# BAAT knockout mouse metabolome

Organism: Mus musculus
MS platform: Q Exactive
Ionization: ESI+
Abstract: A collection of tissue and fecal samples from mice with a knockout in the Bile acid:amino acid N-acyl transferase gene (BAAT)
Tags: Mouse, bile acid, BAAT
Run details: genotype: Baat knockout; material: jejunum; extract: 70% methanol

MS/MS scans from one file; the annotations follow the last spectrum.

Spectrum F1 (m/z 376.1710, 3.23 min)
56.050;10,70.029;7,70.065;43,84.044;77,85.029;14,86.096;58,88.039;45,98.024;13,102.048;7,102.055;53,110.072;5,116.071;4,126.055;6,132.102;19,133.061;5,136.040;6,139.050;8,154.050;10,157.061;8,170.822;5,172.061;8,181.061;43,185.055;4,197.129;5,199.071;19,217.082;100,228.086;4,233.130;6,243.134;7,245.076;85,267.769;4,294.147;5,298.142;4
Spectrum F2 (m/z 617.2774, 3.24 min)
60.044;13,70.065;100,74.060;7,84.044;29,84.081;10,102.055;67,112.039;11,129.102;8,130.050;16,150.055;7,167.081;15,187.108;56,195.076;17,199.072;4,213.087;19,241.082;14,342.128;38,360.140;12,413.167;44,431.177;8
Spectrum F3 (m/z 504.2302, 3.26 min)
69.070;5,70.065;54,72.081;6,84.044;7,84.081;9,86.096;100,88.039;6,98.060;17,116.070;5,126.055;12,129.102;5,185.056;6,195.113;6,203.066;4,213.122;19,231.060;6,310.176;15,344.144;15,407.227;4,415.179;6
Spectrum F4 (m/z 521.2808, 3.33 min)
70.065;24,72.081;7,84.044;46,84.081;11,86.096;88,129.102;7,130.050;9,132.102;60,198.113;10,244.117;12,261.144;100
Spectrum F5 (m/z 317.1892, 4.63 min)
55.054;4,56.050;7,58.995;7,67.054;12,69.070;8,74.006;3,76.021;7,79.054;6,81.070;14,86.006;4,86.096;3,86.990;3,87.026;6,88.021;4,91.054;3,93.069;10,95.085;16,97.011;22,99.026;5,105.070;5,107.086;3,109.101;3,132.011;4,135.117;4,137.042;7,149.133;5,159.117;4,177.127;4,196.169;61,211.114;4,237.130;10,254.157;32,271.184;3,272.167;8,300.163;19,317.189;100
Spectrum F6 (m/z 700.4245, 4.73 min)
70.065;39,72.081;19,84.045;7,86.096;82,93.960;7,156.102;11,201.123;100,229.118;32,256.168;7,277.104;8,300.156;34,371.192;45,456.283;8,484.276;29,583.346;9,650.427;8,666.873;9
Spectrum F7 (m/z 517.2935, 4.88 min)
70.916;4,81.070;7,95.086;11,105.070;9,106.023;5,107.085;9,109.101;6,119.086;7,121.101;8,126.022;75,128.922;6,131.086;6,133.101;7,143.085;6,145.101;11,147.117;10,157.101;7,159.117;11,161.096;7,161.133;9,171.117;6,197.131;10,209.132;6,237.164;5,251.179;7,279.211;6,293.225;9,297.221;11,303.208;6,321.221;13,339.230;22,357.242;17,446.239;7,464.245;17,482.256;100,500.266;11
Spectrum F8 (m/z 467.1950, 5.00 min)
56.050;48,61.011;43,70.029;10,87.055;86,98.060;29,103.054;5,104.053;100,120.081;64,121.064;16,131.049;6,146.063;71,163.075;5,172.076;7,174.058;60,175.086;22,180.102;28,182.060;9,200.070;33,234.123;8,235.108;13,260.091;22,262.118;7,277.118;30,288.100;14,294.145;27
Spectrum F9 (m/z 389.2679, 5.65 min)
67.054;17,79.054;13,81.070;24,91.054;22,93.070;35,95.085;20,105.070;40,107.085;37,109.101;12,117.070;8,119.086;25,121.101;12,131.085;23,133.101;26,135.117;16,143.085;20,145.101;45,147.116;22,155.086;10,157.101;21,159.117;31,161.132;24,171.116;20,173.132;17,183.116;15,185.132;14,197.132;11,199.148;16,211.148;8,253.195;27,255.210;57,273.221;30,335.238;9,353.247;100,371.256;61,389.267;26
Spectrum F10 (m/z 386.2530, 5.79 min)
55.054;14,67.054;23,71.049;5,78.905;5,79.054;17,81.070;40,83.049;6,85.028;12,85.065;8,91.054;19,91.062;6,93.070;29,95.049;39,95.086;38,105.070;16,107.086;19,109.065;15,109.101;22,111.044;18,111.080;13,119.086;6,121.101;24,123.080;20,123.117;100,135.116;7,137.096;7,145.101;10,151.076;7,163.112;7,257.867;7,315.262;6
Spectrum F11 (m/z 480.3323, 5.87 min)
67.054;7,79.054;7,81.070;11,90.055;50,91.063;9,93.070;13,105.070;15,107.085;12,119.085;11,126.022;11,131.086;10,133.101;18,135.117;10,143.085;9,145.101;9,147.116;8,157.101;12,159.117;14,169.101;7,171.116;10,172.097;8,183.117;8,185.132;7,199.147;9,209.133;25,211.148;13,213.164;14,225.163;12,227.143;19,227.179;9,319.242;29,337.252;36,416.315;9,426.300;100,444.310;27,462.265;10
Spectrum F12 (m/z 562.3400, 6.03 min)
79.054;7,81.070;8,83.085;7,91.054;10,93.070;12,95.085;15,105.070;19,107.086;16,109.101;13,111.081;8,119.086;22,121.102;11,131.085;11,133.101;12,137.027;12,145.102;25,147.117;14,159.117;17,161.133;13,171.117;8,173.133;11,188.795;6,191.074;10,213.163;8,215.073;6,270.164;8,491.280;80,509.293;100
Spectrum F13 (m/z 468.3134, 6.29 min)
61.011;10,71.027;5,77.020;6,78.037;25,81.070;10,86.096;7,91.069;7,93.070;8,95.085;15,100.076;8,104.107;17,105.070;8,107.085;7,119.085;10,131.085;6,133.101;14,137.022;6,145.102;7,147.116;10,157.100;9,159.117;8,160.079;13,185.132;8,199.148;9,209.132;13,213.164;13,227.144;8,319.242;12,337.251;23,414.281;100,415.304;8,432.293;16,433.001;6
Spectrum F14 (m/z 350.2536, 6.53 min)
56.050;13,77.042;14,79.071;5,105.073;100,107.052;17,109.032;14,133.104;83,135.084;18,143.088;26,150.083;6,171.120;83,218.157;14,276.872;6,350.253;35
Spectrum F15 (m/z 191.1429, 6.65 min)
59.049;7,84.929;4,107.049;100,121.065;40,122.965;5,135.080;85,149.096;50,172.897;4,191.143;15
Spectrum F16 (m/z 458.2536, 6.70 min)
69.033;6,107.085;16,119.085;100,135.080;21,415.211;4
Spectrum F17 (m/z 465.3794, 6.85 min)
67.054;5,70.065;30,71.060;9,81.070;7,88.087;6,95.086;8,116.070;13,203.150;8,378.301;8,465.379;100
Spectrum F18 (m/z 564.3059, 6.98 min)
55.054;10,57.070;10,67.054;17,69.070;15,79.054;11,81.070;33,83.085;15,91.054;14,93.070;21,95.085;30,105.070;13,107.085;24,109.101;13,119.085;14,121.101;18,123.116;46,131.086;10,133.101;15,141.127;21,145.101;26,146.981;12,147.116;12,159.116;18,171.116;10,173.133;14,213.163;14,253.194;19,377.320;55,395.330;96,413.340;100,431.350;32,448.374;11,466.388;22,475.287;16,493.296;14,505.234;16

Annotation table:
F1 (376.1710): Likely formula C15H25N3O8 ([M+H]+, ion C15H26N3O8+). Class: Polypeptides.
Possible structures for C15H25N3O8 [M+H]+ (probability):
Asp-Glu-Leu, CC(C)CC(NC(=O)C(CCC(=O)O)NC(=O)C(N)CC(=O)O)C(=O)O (10%)
Asp-Glu-Ile, CCC(C)C(NC(=O)C(CCC(=O)O)NC(=O)C(N)CC(=O)O)C(=O)O (7%)
Glu-Asp-Ile, CCC(C)C(NC(=O)C(CC(=O)O)NC(=O)C(N)CCC(=O)O)C(=O)O (4%)
not listed (79%)
Fragment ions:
56.050 C3H6N+
70.029 C3H4NO+
70.065 C4H8N+
84.044 C4H6NO+
85.029 C4H5O2+
86.096 C5H12N+
88.039 C3H6NO2+
98.024 C4H4NO2+
102.055 C4H8NO2+
110.072 C5H8N3+
116.071 C5H10NO2+
126.055 C6H8NO2+
132.102 C6H14NO2+
133.061 C4H9N2O3+
136.040 C7H6NO2+
139.050 C6H7N2O2+
154.050 C7H8NO3+
157.061 C6H9N2O3+
172.061 C7H10NO4+
181.061 C8H9N2O3+
185.055 C7H9N2O4+
197.129 C10H17N2O2+
199.071 C8H11N2O4+
217.082 C8H13N2O5+
228.086 C10H14NO5+
243.134 C11H19N2O4+
245.076 C9H13N2O6+
F2 (617.2774): Likely formula C25H40N6O12 ([M+H]+, ion C25H41N6O12+).
Possible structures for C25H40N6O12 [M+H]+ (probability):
CC(=O)NC(CO)C(=O)NC(CCC(=O)O)C(=O)NC(C(=O)NC(C)C(=O)N1CCCC1C(=O)NC(C)C(=O)O)C(C)O (in silico) (12%)
not listed (88%)
Fragment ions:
60.044 C2H6NO+
70.065 C4H8N+
74.060 C3H8NO+
84.044 C4H6NO+
84.081 C5H10N+
102.055 C4H8NO2+
112.039 C5H6NO2+
129.102 C6H13N2O+
130.050 C5H8NO3+
150.055 C8H8NO2+
167.081 C8H11N2O2+
187.108 C8H15N2O3+
195.076 C9H11N2O3+
342.128 C14H20N3O7+
360.140 C14H22N3O8+
431.177 C17H27N4O9+
F3 (504.2302): Likely formula C20H33N5O10 ([M+H]+, ion C20H34N5O10+).
Fragment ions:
69.070 C5H9+
70.065 C4H8N+
72.081 C4H10N+
84.044 C4H6NO+
84.081 C5H10N+
86.096 C5H12N+
88.039 C3H6NO2+
98.060 C5H8NO+
116.070 C5H10NO2+
126.055 C6H8NO2+
129.102 C6H13N2O+
185.056 C7H9N2O4+
195.113 C10H15N2O2+
203.066 C7H11N2O5+
213.122 C10H17N2O3+
310.176 C15H24N3O4+
344.144 C14H22N3O7+
F4 (521.2808): Composition C22H41N4O10+; not identified further.
Fragment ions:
70.065 C4H8N+
72.081 C4H10N+
84.044 C4H6NO+
84.081 C5H10N+
86.096 C5H12N+
129.102 C6H13N2O+
130.050 C5H8NO3+
132.102 C6H14NO2+
198.113 C10H16NO3+
244.117 C11H18NO5+
261.144 C11H21N2O5+
F5 (317.1892): Tentative composition C15H29N2O3S+.
Fragment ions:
55.054 C4H7+
56.050 C3H6N+
58.995 C2H3S+
67.054 C5H7+
69.070 C5H9+
74.006 C2H4NS+
76.021 C2H6NS+
79.054 C6H7+
81.070 C6H9+
86.006 C3H4NS+
86.096 C5H12N+
86.990 C3H3OS+
87.026 C4H7S+
88.021 C3H6NS+
91.054 C7H7+
93.069 C7H9+
95.085 C7H11+
97.011 C5H5S+
99.026 C5H7S+
105.070 C8H9+
107.086 C8H11+
109.101 C8H13+
132.011 C4H6NO2S+
135.117 C10H15+
137.042 C8H9S+
149.133 C11H17+
159.117 C12H15+
177.127 C12H17O+
196.169 C12H22NO+
211.114 C12H19OS+
237.130 C14H21OS+ (CH8N2O2 lost)
254.157 C14H24NOS+ (CH5NO2 lost)
271.184 C14H27N2OS+ (CH2O2 lost)
272.167 C14H26NO2S+ (CH3NO lost)
300.163 C15H26NO3S+ (NH3 lost)
317.189 C15H29N2O3S+ (precursor)
F6 (700.4245): Likely formula C32H57N7O10 ([M+H]+, ion C32H58N7O10+).
Fragment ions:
70.065 C4H8N+
72.081 C4H10N+
84.045 C4H6NO+
86.096 C5H12N+
156.102 C8H14NO2+
201.123 C9H17N2O3+
229.118 C10H17N2O4+
484.276 C22H38N5O7+
F7 (517.2935): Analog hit: a known compound | CC(CCC(=O)O)C1CCC2C3C(O)CC4CC(NCCS(=O)(=O)O)CCC4(C)C3CC(O)C12C | [M+NH4]+ | delta -16.0313 | -CH4. Formula C25H41NO7S, [M+NH4]+. The scaffold is a hypothesis.
Fragment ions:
81.070 C6H9+
95.086 C7H11+
105.070 C8H9+
107.085 C8H11+
109.101 C8H13+
119.086 C9H11+
121.101 C9H13+
126.022 C2H8NO3S+
131.086 C10H11+
133.101 C10H13+
143.085 C11H11+
145.101 C11H13+
147.117 C11H15+
157.101 C12H13+
159.117 C12H15+
161.133 C12H17+
171.117 C13H15+
197.131 C15H17+
237.164 C18H21+
303.208 C15H31N2O2S+
464.245 C25H38NO5S+ (2 H2O + NH3 lost)
482.256 C25H40NO6S+ (H2O + NH3 lost)
500.266 C25H42NO7S+ (NH3 lost)
F8 (467.1950): Likely formula C21H30N4O6S ([M+H]+, ion C21H31N4O6S+). Class: Polypeptides.
Possible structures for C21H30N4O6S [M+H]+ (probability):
COC(=O)C(Cc1ccccc1)NC(=O)C(CC(N)=O)NC(=O)C(CCSC)NC(C)=O (in silico) (23%)
not listed (77%)
Fragment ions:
56.050 C3H6N+
61.011 C2H5S+
70.029 C3H4NO+
87.055 C3H7N2O+
98.060 C5H8NO+
103.054 C8H7+
104.053 C4H10NS+
120.081 C8H10N+
121.064 C8H9O+
131.049 C9H7O+
146.063 C6H12NOS+
163.075 C10H11O2+
172.076 C11H10NO+
174.058 C7H12NO2S+
175.086 C10H11N2O+
180.102 C10H14NO2+
234.123 C12H16N3O2+
235.108 C12H15N2O3+
262.118 C13H16N3O3+
277.118 C14H17N2O4+
294.145 C14H20N3O4+
F9 (389.2679): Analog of Resibufogenin (CC12CCC(O)CC1CCC1C2CCC2(C)C(c3ccc(=O)oc3)CC3OC312); mass difference +4.0313, +H4. So [M+H]+ of C24H36O4. Probably four more hydrogens; the site is not known. The scaffold is a hypothesis.
Fragment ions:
67.054 C5H7+
79.054 C6H7+
81.070 C6H9+
91.054 C7H7+
93.070 C7H9+
95.085 C7H11+
105.070 C8H9+
107.085 C8H11+
109.101 C8H13+
117.070 C9H9+
119.086 C9H11+
121.101 C9H13+
131.085 C10H11+
133.101 C10H13+
135.117 C10H15+
143.085 C11H11+
145.101 C11H13+
147.116 C11H15+
155.086 C12H11+
157.101 C12H13+
159.117 C12H15+
161.132 C12H17+
171.116 C13H15+
173.132 C13H17+
185.132 C14H17+
197.132 C15H17+
199.148 C15H19+
253.195 C19H25+
255.210 C19H27+
335.238 C24H31O+ (3 H2O lost)
353.247 C24H33O2+ (2 H2O lost)
371.256 C24H35O3+ (H2O lost)
389.267 C24H37O4+ (precursor)
F10 (386.2530): Likely formula C20H32O6 ([M+NH4]+, ion C20H36NO6+).
Fragment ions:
55.054 C4H7+
67.054 C5H7+
71.049 C4H7O+
79.054 C6H7+
81.070 C6H9+
83.049 C5H7O+
85.028 C4H5O2+
85.065 C5H9O+
91.054 C7H7+
93.070 C7H9+
95.049 C6H7O+
95.086 C7H11+
105.070 C8H9+
107.086 C8H11+
109.065 C7H9O+
109.101 C8H13+
111.044 C6H7O2+
111.080 C7H11O+
119.086 C9H11+
121.101 C9H13+
123.080 C8H11O+
123.117 C9H15+
135.116 C10H15+
137.096 C9H13O+
145.101 C11H13+
151.076 C9H11O2+
163.112 C11H15O+
F11 (480.3323): Ala-CA, CC(NC(=O)CCC(C)C1CCC2C3C(O)CC4CC(O)CCC4(C)C3CC(O)C12C)C(=O)O or a close isomer (C27H45NO6, [M+H]+). Class: Steroids and steroid derivatives.
Possible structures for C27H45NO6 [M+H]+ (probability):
Ala-CA, CC(NC(=O)CCC(C)C1CCC2C3C(O)CC4CC(O)CCC4(C)C3CC(O)C12C)C(=O)O (17%)
CC(CCC(=O)NCCC(=O)O)C1CCC2C3C(O)CC4CC(O)CCC4(C)C3CC(O)C12C (3%)
not listed (80%)
Fragment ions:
67.054 C5H7+
79.054 C6H7+
81.070 C6H9+
90.055 C3H8NO2+
93.070 C7H9+
105.070 C8H9+
107.085 C8H11+
119.085 C9H11+
131.086 C10H11+
133.101 C10H13+
135.117 C10H15+
143.085 C11H11+
145.101 C11H13+
147.116 C11H15+
157.101 C12H13+
159.117 C12H15+
169.101 C13H13+
171.116 C13H15+
172.097 C8H14NO3+
183.117 C14H15+
185.132 C14H17+
199.147 C15H19+
209.133 C16H17+
211.148 C16H19+
213.164 C16H21+
225.163 C17H21+
227.143 C16H19O+
227.179 C17H23+
319.242 C24H31+
337.252 C24H33O+
416.315 C26H42NO3+ (CH2O2 + H2O lost)
426.300 C27H40NO3+ (3 H2O lost)
444.310 C27H42NO4+ (2 H2O lost)
F12 (562.3400): Likely formula C28H48O8S ([M+NH4]+, ion C28H52NO8S+). Class: Steroids and steroid derivatives.
Fragment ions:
79.054 C6H7+
81.070 C6H9+
83.085 C6H11+
91.054 C7H7+
93.070 C7H9+
95.085 C7H11+
105.070 C8H9+
107.086 C8H11+
109.101 C8H13+
111.081 C7H11O+
119.086 C9H11+
121.102 C9H13+
131.085 C10H11+
133.101 C10H13+
137.027 C4H9O3S+
145.102 C11H13+
147.117 C11H15+
159.117 C12H15+
161.133 C12H17+
171.117 C13H15+
173.133 C13H17+
191.074 C8H15O3S+
213.163 C16H21+
491.280 C28H43O5S+ (H9NO3 lost)
509.293 C28H45O6S+ (2 H2O + NH3 lost)
F13 (468.3134): Likely formula C26H45NO4S ([M+H]+, ion C26H46NO4S+). Class: Steroids and steroid derivatives.
Possible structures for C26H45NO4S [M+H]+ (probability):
CC(CCC(=O)NCCS)C1CCC2C3C(O)CC4CC(O)CCC4(C)C3CC(O)C12C (in silico) (17%)
not listed (83%)
Fragment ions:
61.011 C2H5S+
78.037 C2H8NS+
81.070 C6H9+
86.096 C5H12N+
93.070 C7H9+
95.085 C7H11+
100.076 C5H10NO+
104.107 C5H14NO+
105.070 C8H9+
107.085 C8H11+
119.085 C9H11+
131.085 C10H11+
133.101 C10H13+
145.102 C11H13+
147.116 C11H15+
157.100 C12H13+
159.117 C12H15+
160.079 C7H14NOS+
185.132 C14H17+
199.148 C15H19+
209.132 C16H17+
213.164 C16H21+
227.144 C16H19O+
319.242 C24H31+
337.251 C24H33O+
414.281 C26H40NOS+ (3 H2O lost)
432.293 C26H42NO2S+ (2 H2O lost)
F14 (350.2536): Not annotated.
F15 (191.1429): Composition C13H19O+; not identified further.
Fragment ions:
59.049 C3H7O+
107.049 C7H7O+ (C6H12 lost)
121.065 C8H9O+ (C5H10 lost)
135.080 C9H11O+ (C4H8 lost)
149.096 C10H13O+ (C3H6 lost)
191.143 C13H19O+ (precursor)
F16 (458.2536): No annotation.
F17 (465.3794): Likely formula C26H48N4O3 ([M+H]+, ion C26H49N4O3+). Class: Carboxylic acids and derivatives.
Fragment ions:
67.054 C5H7+
70.065 C4H8N+
71.060 C3H7N2+
81.070 C6H9+
88.087 C3H10N3+
95.086 C7H11+
116.070 C5H10NO2+
203.150 C8H19N4O2+
378.301 C23H40NO3+ (C3H9N3 lost)
465.379 C26H49N4O3+ (precursor)
F18 (564.3059): Composition C28H48NNaO7P+; not identified further. Class: Glycerophospholipids. This ion alone may not settle the call.
Fragment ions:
55.054 C4H7+
57.070 C4H9+
67.054 C5H7+
69.070 C5H9+
79.054 C6H7+
81.070 C6H9+
83.085 C6H11+
91.054 C7H7+
93.070 C7H9+
95.085 C7H11+
105.070 C8H9+
107.085 C8H11+
109.101 C8H13+
119.085 C9H11+
121.101 C9H13+
123.116 C9H15+
131.086 C10H11+
133.101 C10H13+
141.127 C9H17O+
145.101 C11H13+
146.981 C2H5NaO4P+
147.116 C11H15+
159.116 C12H15+
171.116 C13H15+
173.133 C13H17+
213.163 C16H21+
253.194 C19H25+
413.340 C26H46NaO2+
431.350 C26H48NaO3+
493.296 C27H44NO5P+•
505.234 C25H39NaO7P+ (C3H9N lost)
